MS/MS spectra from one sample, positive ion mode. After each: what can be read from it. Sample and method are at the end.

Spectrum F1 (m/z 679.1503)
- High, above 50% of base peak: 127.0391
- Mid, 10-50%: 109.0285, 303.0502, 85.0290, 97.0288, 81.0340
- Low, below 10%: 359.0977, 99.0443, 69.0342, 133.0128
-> Formula C30H30O18 ([M+H]+), rings plus double bonds: 16. No structure assigned. Observed at 369 s.
Peak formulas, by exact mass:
  69.0342 C4H5O+
  81.0340 C5H5O+
  85.0290 C4H5O2+
  97.0288 C5H5O2+
  99.0443 C5H7O2+
  109.0285 C6H5O2+
  127.0391 C6H7O3+
  133.0128 C4H5O5+
  303.0502 C15H11O7+
  359.0977 C15H19O10+

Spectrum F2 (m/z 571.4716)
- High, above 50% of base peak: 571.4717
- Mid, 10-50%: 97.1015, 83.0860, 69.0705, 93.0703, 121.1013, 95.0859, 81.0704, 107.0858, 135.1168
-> Ion formula C35H64NaO4+; adduct and structure open. This ion alone may not settle the call. (p = 0.95). Observed at 453 s.
Peak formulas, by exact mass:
  69.0705 C5H9+
  81.0704 C6H9+
  83.0860 C6H11+
  93.0703 C7H9+
  95.0859 C7H11+
  97.1015 C7H13+
  107.0858 C8H11+
  121.1013 C9H13+
  135.1168 C10H15+
  571.4717 C35H64NaO4+ precursor

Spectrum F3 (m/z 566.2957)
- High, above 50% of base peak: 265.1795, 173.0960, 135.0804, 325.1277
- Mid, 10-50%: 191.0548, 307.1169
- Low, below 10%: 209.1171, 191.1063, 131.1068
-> Likely formula C29H40O10 ([M+NH4]+, ion C29H44NO10+). Likely class: Benzene and substituted derivatives. (p = 0.99). Observed at 447 s.
Peak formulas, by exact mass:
  131.1068 C7H15O2+
  135.0804 C9H11O+
  173.0960 C12H13O+
  191.0548 C7H11O6+
  191.1063 C12H15O2+
  209.1171 C12H17O3+
  265.1795 C16H25O3+
  307.1169 C16H19O6+
  325.1277 C16H21O7+

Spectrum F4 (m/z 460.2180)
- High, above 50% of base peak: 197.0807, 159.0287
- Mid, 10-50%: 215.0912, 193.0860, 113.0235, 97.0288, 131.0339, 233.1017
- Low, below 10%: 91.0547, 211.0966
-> Likely formula C21H30O10 ([M+NH4]+, ion C21H34NO10+). (p = 0.96). Observed at 368 s.
Peak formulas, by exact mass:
  91.0547 C7H7+
  97.0288 C5H5O2+
  113.0235 C5H5O3+
  131.0339 C5H7O4+
  159.0287 C6H7O5+
  193.0860 C11H13O3+
  197.0807 C10H13O4+
  211.0966 C11H15O4+
  215.0912 C10H15O5+
  233.1017 C10H17O6+

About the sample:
Organism or sample type: Rumex scutatus
Acquired on: Orbitrap Fusion
Study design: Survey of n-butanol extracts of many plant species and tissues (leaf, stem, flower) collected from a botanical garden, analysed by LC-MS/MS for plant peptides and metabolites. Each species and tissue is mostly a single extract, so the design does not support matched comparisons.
Material: leaf
Setting: botanical garden, adult live plants
Study: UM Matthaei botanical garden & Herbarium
